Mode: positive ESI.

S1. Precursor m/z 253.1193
major, above 33% of base peak: [120.082 [C8H10N+ (C4H7NO4 lost)] / 136.063 [C4H10NO4+ (C8H7N lost)] / 137.047 / 234.953]
moderate, 8-33%: [149.071 [C8H9N2O+ (C4H8O3 lost)] / 165.053 / 198.929 / 216.943 / 235.951 / 236.948]
Interpretation: The ion is C12H17N2O4+. (p = 0.95). It comes off at 49 s.
Structure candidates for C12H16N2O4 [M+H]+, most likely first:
  H-Phe-Ser-OH, NC(Cc1ccccc1)C(=O)NC(CO)C(=O)O (10%)
  CC(N)C(=O)NC(Cc1ccc(O)cc1)C(=O)O (3%)
  something else (87%)

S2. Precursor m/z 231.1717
major, above 33% of base peak: [70.066 [C4H8N+ (C7H15NO3 lost)] / 72.082 [C4H10N+ (C7H13NO3 lost)] / 86.097 [C5H12N+ (C6H11NO3 lost)] / 116.072 [C5H10NO2+ (C6H13NO lost)]]
moderate, 8-33%: [132.104 [C6H14NO2+ (C5H9NO lost)] / 215.058]
minor, below 8%: [117.074 / 130.088 [C6H12NO2+ (C5H11NO lost)] / 135.096 / 215.032]
Interpretation: Ion C11H23N2O3+, likely [M+H]+ of C11H22N2O3; structure open. (p = 0.98). It comes off at 159 s.

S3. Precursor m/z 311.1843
major, above 33% of base peak: [311.185]
moderate, 8-33%: [86.098 [C5H12N+] / 107.051 [C7H7O+] / 120.082 [C8H10N+ (C5H13N5O3 lost)] / 263.165 [C12H19N6O+ (CH4O2 lost)] / 293.171 [C13H21N6O2+ (H2O lost)] / 294.180]
minor, below 8%: [84.081 [C5H10N+] / 130.065 [C9H8N+ (C4H15N5O3 lost)] / 152.057 [C5H6N5O+ (C8H17NO2 lost)]]
Interpretation: Level 4: C13H23N6O3+. It comes off at 201 s.

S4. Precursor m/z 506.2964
major, above 33% of base peak: [86.097 [C5H12N+] / 120.082 [C8H10N+] / 166.087 [C9H12NO2+] / 185.166 [C10H21N2O+] / 231.113 [C13H15N2O2+] / 276.136 [C14H18N3O3+] / 277.121 [C14H17N2O4+]]
moderate, 8-33%: [213.163 [C11H21N2O2+] / 228.136 [C10H18N3O3+] / 294.146]
Interpretation: Ion C25H40N5O6+, likely [M+H]+ of C25H39N5O6; structure open. (p = 0.98). It comes off at 215 s.
Structure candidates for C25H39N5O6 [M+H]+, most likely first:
  CCC(C)C(N)C(=O)NC(C(=O)NC(CCC(N)=O)C(=O)NC(Cc1ccccc1)C(=O)O)C(C)C (in silico) (8%)
  CC(C)CC(N)C(=O)NC(C(=O)NC(CCC(N)=O)C(=O)NC(Cc1ccccc1)C(=O)O)C(C)C (in silico) (6%)
  something else (86%)

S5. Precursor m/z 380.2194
major, above 33% of base peak: [120.081 [C8H10N+] / 187.146 [C9H19N2O2+ (C10H11NO3 lost)]]
moderate, 8-33%: [86.097 [C5H12N+] / 101.071 [C4H9N2O+] / 142.124 [C8H16NO+] / 143.120 [C7H15N2O+] / 221.129 [C12H17N2O2+ (C7H13NO3 lost)]]
minor, below 8%: [74.062 [C3H8NO+] / 188.148 / 233.167 [C14H21N2O+ (C5H9NO4 lost)]]
Interpretation: Ion C19H30N3O5+, likely [M+H]+ of C19H29N3O5; structure open. (p = 0.96). It comes off at 218 s.
Structure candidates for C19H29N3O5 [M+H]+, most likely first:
  Thr-Ile-Phe, CCC(C)C(NC(=O)C(N)C(C)O)C(=O)NC(Cc1ccccc1)C(=O)O (44%)
  Thr-Leu-Phe, CC(C)CC(NC(=O)C(N)C(C)O)C(=O)NC(Cc1ccccc1)C(=O)O (7%)
  something else (49%)

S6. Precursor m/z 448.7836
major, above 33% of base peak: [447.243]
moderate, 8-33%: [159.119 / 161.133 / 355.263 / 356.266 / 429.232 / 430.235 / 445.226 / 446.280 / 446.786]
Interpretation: Not annotated. It comes off at 312 s.

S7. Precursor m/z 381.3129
major, above 33% of base peak: [151.076 [C9H11O2+] / 163.078 [C10H11O2+] / 346.276 [C22H36NO2+ (H2O + NH3 lost)] / 363.302 [C22H39N2O2+ (H2O lost)]]
moderate, 8-33%: [135.083 [C9H11O+] / 165.093 [C10H13O2+] / 175.113 [C12H15O+] / 275.200 / 292.228 [C18H30NO2+ (C4H11NO lost)] / 364.305]
Interpretation: Best ion formula, uncertain: C22H41N2O3+. (p = 0.55). It comes off at 321 s.

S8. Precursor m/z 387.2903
major, above 33% of base peak: [133.102 [C10H13+] / 135.117 [C10H15+] / 145.103 [C11H13+] / 147.119 [C11H15+] / 159.118 [C12H15+] / 161.133 [C12H17+] / 173.135 [C13H17+] / 177.128 [C12H17O+] / 213.165 [C16H21+ (C9H18O3 lost)] / 369.281 [C25H37O2+ (H2O lost)]]
Interpretation: The ion is C25H39O3+. (p = 1.00). It comes off at 347 s.

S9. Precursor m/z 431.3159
major, above 33% of base peak: [253.197 [C19H25+ (C8H18O4 lost)] / 271.207 [C19H27O+ (C8H16O3 lost)]]
moderate, 8-33%: [121.103 [C9H13+] / 157.102 [C12H13+] / 159.118 [C12H15+] / 175.115 [C12H15O+] / 255.208 / 272.208 / 273.223 [C19H29O+ (C8H14O3 lost)] / 413.306 [C27H41O3+ (H2O lost)]]
Interpretation: Ion C27H43O4+, likely [M+H]+ of C27H42O4; structure open. (p = 0.96). It comes off at 416 s.

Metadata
Sample origin: Mus musculus
Acquired on: maXis
Study design: Untargeted LC-MS/MS metabolomics of mouse samples from a study of type I and type II natural killer T cells in non-alcoholic steatohepatitis.
Preparation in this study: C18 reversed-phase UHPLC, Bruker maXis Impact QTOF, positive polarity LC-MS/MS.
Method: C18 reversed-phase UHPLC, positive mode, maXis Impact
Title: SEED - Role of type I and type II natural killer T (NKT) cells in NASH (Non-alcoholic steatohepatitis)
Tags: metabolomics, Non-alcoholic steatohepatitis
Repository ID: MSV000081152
